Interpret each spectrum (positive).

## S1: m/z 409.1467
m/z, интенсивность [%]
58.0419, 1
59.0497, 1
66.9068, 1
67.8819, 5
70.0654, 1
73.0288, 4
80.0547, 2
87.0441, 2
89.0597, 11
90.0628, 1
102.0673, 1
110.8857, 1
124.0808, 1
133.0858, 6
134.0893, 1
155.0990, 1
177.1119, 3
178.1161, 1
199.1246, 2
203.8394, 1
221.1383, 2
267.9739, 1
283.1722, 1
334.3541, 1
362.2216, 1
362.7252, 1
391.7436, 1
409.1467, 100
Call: Likely formula C18H26O9 ([M+Na]+, ion C18H26NaO9+). Class: Benzene and substituted derivatives. Another ion of the same compound would help confirm this. Elutes at 502 s. CE 30.
Annotated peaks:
- 59.0497: C3H7O+
- 73.0288: C3H5O2+
- 87.0441: C4H7O2+
- 89.0597: C4H9O2+
- 177.1119: C8H17O4+
- 221.1383: C10H21O5+
- 409.1467: C18H26NaO9+ precursor

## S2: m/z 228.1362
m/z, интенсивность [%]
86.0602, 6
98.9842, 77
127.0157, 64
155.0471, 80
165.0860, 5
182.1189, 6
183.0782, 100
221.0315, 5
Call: Likely formula C8H19O4P ([M+NH4]+, ion C8H23NO4P+). Elutes at 513 s. CE 30.
Annotated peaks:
- 98.9842: H4O4P+
- 127.0157: C2H8O4P+
- 155.0471: C4H12O4P+
- 183.0782: C6H16O4P+
Candidates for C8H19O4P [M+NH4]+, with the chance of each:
- 0.40 butyl diethyl phosphate, CCCCOP(=O)(OCC)OCC
- 0.03 diethyl 2-methylpropyl phosphate, CCOP(=O)(OCC)OCC(C)C
- 0.57 something else

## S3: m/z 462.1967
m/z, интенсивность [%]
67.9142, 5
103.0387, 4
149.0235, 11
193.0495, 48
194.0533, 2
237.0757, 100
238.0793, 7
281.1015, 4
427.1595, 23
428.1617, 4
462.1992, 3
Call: Likely formula C20H28O11 ([M+NH4]+, ion C20H32NO11+). Elutes at 523 s. CE 30.
Annotated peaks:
- 103.0387: C4H7O3+
- 149.0235: C8H5O3+
- 193.0495: C10H9O4+
- 237.0757: C12H13O5+
- 281.1015: C14H17O6+
- 427.1595: C20H27O10+
- 462.1992: C20H32NO11+ precursor

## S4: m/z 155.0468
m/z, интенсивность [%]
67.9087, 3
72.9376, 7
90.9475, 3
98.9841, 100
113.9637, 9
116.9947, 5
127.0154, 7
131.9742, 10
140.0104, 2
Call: Composition C4H12O4P+; not identified further. Possibly formed in the source. Elutes at 511 s. CE 30.
Annotated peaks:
- 98.9841: H4O4P+
- 127.0154: C2H8O4P+

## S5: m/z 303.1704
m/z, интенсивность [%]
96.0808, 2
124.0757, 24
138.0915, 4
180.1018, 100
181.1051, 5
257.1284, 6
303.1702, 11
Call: Best ion formula, uncertain: C17H23N2O3+. Elutes at 526 s. CE 30.
Annotated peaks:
- 124.0757: C7H10NO+
- 138.0915: C8H12NO+
- 180.1018: C10H14NO2+
- 257.1284: C15H17N2O2+
- 303.1702: C17H23N2O3+ precursor

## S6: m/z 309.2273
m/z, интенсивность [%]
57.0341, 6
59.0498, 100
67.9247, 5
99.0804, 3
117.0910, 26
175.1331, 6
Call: Likely formula C15H32O6 ([M+H]+, ion C15H33O6+). Class: Organooxygen compounds. Elutes at 534 s. CE 30.
Annotated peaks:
- 57.0341: C3H5O+
- 59.0498: C3H7O+
- 117.0910: C6H13O2+
- 175.1331: C9H19O3+
Candidates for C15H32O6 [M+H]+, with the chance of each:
- 0.28 PPG (5), CC(O)COC(C)COC(C)COC(C)COC(C)CO
- 0.08 CC(O)COCC(C)OC(C)COCC(C)OC(C)CO
- 0.04 CC(O)COC(C)COCC(C)OCC(C)OCC(C)O
- 0.03 OCCCOCCCOCCCOCCCOCCCO
- 0.57 something else

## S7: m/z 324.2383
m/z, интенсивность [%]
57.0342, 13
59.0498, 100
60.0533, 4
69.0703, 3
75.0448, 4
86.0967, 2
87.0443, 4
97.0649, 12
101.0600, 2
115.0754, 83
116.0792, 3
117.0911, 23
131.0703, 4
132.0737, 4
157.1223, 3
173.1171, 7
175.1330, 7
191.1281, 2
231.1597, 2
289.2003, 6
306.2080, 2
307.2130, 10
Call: Likely formula C15H30O6 ([M+NH4]+, ion C15H34NO6+). Elutes at 533 s. CE 30.
Annotated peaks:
- 57.0342: C3H5O+
- 59.0498: C3H7O+
- 75.0448: C3H7O2+
- 87.0443: C4H7O2+
- 97.0649: C6H9O+
- 115.0754: C6H11O2+
- 117.0911: C6H13O2+
- 131.0703: C6H11O3+
- 173.1171: C9H17O3+
- 175.1330: C9H19O3+
- 289.2003: C15H29O5+

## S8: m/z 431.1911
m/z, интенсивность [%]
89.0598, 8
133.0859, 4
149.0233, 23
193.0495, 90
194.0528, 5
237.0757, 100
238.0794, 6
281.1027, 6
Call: Likely formula C20H30O10 ([M+H]+, ion C20H31O10+). Class: Benzene and substituted derivatives. Elutes at 516 s. CE 30.
Annotated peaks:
- 89.0598: C4H9O2+
- 149.0233: C8H5O3+
- 193.0495: C10H9O4+
- 237.0757: C12H13O5+
- 281.1027: C14H17O6+
Candidates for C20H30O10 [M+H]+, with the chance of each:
- 0.22 O=C(OCCOCCOCCO)c1ccc(C(=O)OCCOCCOCCO)cc1
- 0.03 O=C(OCCOCCOCCO)c1ccccc1C(=O)OCCOCCOCCO
- 0.75 something else

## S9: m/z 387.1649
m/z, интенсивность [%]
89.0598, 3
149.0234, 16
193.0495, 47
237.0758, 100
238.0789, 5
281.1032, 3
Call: Composition C18H27O9+; not identified further. Class: Benzene and substituted derivatives. Elutes at 499 s. CE 30.
Annotated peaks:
- 149.0234: C8H5O3+
- 193.0495: C10H9O4+
- 237.0758: C12H13O5+

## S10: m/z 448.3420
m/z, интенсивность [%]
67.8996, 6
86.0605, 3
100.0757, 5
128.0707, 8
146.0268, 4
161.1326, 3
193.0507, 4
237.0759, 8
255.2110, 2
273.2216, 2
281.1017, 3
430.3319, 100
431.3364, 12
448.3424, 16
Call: Composition C27H46NO4+; not identified further. Elutes at 529 s. CE 30.
Annotated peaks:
- 100.0757: C5H10NO+
- 128.0707: C6H10NO2+
- 430.3319: C27H44NO3+
- 448.3424: C27H46NO4+ precursor

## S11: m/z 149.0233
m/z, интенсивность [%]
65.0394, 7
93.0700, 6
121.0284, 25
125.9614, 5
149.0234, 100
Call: Composition C8H5O3+; not identified further. Possibly formed in the source. Elutes at 527 s. CE 30.
Annotated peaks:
- 65.0394: C5H5+
- 121.0284: C7H5O2+
- 149.0234: C8H5O3+ precursor

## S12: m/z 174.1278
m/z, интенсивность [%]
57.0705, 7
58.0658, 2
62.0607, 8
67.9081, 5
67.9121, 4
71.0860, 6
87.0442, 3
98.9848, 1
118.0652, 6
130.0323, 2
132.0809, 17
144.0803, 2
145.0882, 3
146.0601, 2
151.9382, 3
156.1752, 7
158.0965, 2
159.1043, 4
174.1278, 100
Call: Composition C12H16N+; not identified further. Elutes at 513 s. CE 30.
Annotated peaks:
- 57.0705: C4H9+
- 58.0658: C3H8N+
- 71.0860: C5H11+
- 118.0652: C8H8N+
- 132.0809: C9H10N+
- 144.0803: C10H10N+
- 145.0882: C10H11N+•
- 158.0965: C11H12N+
- 159.1043: C11H13N+•
- 174.1278: C12H16N+ precursor
Candidates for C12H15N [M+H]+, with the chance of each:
- 0.33 2,2,4-Trimethyl-1,2-dihydroquinoline, CC1=CC(C)(C)Nc2ccccc21
- 0.67 something else

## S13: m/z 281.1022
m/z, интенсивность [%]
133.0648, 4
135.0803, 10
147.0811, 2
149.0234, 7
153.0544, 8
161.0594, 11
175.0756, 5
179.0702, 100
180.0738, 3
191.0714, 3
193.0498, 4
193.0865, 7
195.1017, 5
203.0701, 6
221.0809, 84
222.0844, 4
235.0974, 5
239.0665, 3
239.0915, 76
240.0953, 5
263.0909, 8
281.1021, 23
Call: Composition C14H17O6+; not identified further. Possibly formed in the source. Elutes at 536 s. CE 30.
Annotated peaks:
- 135.0803: C9H11O+
- 149.0234: C8H5O3+
- 153.0544: C8H9O3+
- 161.0594: C10H9O2+
- 175.0756: C11H11O2+
- 179.0702: C10H11O3+
- 193.0498: C10H9O4+
- 193.0865: C11H13O3+
- 195.1017: C11H15O3+
- 203.0701: C12H11O3+
- 221.0809: C12H13O4+
- 235.0974: C13H15O4+
- 239.0915: C12H15O5+
- 263.0909: C14H15O5+
- 281.1021: C14H17O6+ precursor

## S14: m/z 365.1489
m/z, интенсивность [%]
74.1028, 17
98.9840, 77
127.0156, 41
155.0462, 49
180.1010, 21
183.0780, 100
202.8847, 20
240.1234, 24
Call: Composition C12H31O8P2+; not identified further. Elutes at 517 s. CE 30.
Annotated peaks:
- 98.9840: H4O4P+
- 127.0156: C2H8O4P+
- 155.0462: C4H12O4P+
- 183.0780: C6H16O4P+

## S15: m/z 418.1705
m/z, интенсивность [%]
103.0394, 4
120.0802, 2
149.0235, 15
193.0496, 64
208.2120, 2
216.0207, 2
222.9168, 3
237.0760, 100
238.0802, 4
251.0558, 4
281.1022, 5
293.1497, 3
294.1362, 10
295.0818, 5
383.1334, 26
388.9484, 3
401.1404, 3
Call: Likely formula C18H24O10 ([M+NH4]+, ion C18H28NO10+). Class: Benzene and substituted derivatives. Elutes at 508 s. CE 30.
Annotated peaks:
- 103.0394: C4H7O3+
- 149.0235: C8H5O3+
- 193.0496: C10H9O4+
- 237.0760: C12H13O5+
- 281.1022: C14H17O6+
- 383.1334: C18H23O9+

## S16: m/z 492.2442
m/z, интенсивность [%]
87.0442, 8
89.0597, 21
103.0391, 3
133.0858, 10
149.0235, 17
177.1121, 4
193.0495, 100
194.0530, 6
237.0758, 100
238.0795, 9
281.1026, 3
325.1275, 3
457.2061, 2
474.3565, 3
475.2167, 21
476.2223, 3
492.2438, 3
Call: Likely formula C22H34O11 ([M+NH4]+, ion C22H38NO11+). Class: Benzene and substituted derivatives. Elutes at 526 s. CE 30.
Annotated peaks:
- 87.0442: C4H7O2+
- 89.0597: C4H9O2+
- 149.0235: C8H5O3+
- 193.0495: C10H9O4+
- 237.0758: C12H13O5+
- 475.2167: C22H35O11+
- 492.2438: C22H38NO11+ precursor

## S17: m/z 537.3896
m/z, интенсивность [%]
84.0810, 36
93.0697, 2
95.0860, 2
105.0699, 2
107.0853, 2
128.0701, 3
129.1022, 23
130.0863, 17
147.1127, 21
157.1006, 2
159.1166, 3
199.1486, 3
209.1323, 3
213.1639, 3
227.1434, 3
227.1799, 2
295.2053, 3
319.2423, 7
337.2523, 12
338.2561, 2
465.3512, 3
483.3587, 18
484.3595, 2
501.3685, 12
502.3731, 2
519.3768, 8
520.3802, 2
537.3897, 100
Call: Lys-CA, C30H52N2O6, [M+H]+, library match (level 2). SMILES CC(CCC(=O)NC(CCCCN)C(=O)O)C1CCC2C3C(O)CC4CC(O)CCC4(C)C3CC(O)C12C Ambiguous: Lys-bMCA (CC(CCC(=O)NC(CCCCN)C(=O)O)C1CCC2C3C(O)C(O)C4CC(O)CCC4(C)C3CCC12C) fits too. Elutes at 509 s. CE 30.
Annotated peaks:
- 84.0810: C5H10N+
- 95.0860: C7H11+
- 105.0699: C8H9+
- 107.0853: C8H11+
- 128.0701: C6H10NO2+
- 129.1022: C6H13N2O+
- 130.0863: C6H12NO2+
- 147.1127: C6H15N2O2+
- 157.1006: C12H13+
- 159.1166: C12H15+
- 199.1486: C15H19+
- 209.1323: C16H17+
- 213.1639: C16H21+
- 227.1434: C16H19O+
- 227.1799: C17H23+
- 295.2053: C21H27O+
- 483.3587: C30H47N2O3+
- 501.3685: C30H49N2O4+
- 537.3897: C30H53N2O6+ precursor

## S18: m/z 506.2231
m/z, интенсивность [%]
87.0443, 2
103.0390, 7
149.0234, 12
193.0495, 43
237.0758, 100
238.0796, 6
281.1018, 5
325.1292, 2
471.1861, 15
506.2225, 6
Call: Likely formula C22H32O12 ([M+NH4]+, ion C22H36NO12+). Elutes at 536 s. CE 30.
Annotated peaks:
- 103.0390: C4H7O3+
- 149.0234: C8H5O3+
- 193.0495: C10H9O4+
- 237.0758: C12H13O5+
- 281.1018: C14H17O6+
- 471.1861: C22H31O11+
- 506.2225: C22H36NO12+ precursor

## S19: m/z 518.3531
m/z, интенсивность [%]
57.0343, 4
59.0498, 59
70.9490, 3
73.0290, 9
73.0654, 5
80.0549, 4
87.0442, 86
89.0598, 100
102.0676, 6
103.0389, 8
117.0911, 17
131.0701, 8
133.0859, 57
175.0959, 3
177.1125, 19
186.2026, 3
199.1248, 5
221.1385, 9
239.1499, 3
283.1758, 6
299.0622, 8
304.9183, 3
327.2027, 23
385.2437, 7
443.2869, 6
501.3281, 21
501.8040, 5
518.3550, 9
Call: Likely formula C23H48O11 ([M+NH4]+, ion C23H52NO11+). Elutes at 503 s. CE 30.
Annotated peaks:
- 59.0498: C3H7O+
- 73.0290: C3H5O2+
- 73.0654: C4H9O+
- 87.0442: C4H7O2+
- 89.0598: C4H9O2+
- 103.0389: C4H7O3+
- 117.0911: C6H13O2+
- 131.0701: C6H11O3+
- 177.1125: C8H17O4+
- 221.1385: C10H21O5+
- 283.1758: C12H27O7+
- 327.2027: C14H31O8+
- 385.2437: C17H37O9+
- 443.2869: C20H43O10+
- 501.3281: C23H49O11+
- 518.3550: C23H52NO11+ precursor
Candidates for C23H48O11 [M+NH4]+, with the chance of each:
- 0.16 CC(CO)OCC(C)OCC(C)OCCOCCOCCOCCOCCOCCOCCO (in silico)
- 0.84 something else

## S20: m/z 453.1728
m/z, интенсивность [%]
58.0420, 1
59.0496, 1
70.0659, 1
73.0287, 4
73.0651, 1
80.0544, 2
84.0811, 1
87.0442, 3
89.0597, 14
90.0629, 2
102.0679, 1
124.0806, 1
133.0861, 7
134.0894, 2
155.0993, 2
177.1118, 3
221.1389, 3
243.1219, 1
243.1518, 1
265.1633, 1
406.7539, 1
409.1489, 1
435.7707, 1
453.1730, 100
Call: Likely formula C20H30O10 ([M+Na]+, ion C20H30NaO10+). Class: Benzene and substituted derivatives. Another ion of the same compound would help confirm this. Elutes at 519 s. CE 30.
Annotated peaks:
- 59.0496: C3H7O+
- 73.0287: C3H5O2+
- 73.0651: C4H9O+
- 87.0442: C4H7O2+
- 89.0597: C4H9O2+
- 177.1118: C8H17O4+
- 221.1389: C10H21O5+
- 243.1219: C12H19O5+
- 453.1730: C20H30NaO10+ precursor

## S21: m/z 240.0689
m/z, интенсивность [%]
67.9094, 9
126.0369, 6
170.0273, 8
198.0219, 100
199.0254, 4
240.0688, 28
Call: Level 4: C11H13NO3S | [M+H]+. Elutes at 520 s. CE 30.
Annotated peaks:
- 126.0369: C6H8NS+
- 170.0273: C7H8NO2S+
- 198.0219: C8H8NO3S+
- 240.0688: C11H14NO3S+ precursor

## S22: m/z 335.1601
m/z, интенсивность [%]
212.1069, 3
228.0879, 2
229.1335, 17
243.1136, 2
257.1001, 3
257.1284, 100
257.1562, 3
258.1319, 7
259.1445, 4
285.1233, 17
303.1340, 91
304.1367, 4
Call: Likely formula C17H22N2O5 ([M+H]+, ion C17H23N2O5+). Elutes at 531 s. CE 30.
Annotated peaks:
- 229.1335: C14H17N2O+
- 257.1284: C15H17N2O2+
- 285.1233: C16H17N2O3+
- 303.1340: C16H19N2O4+

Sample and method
Instrument: Thermo Scientific Q Exactive Plus
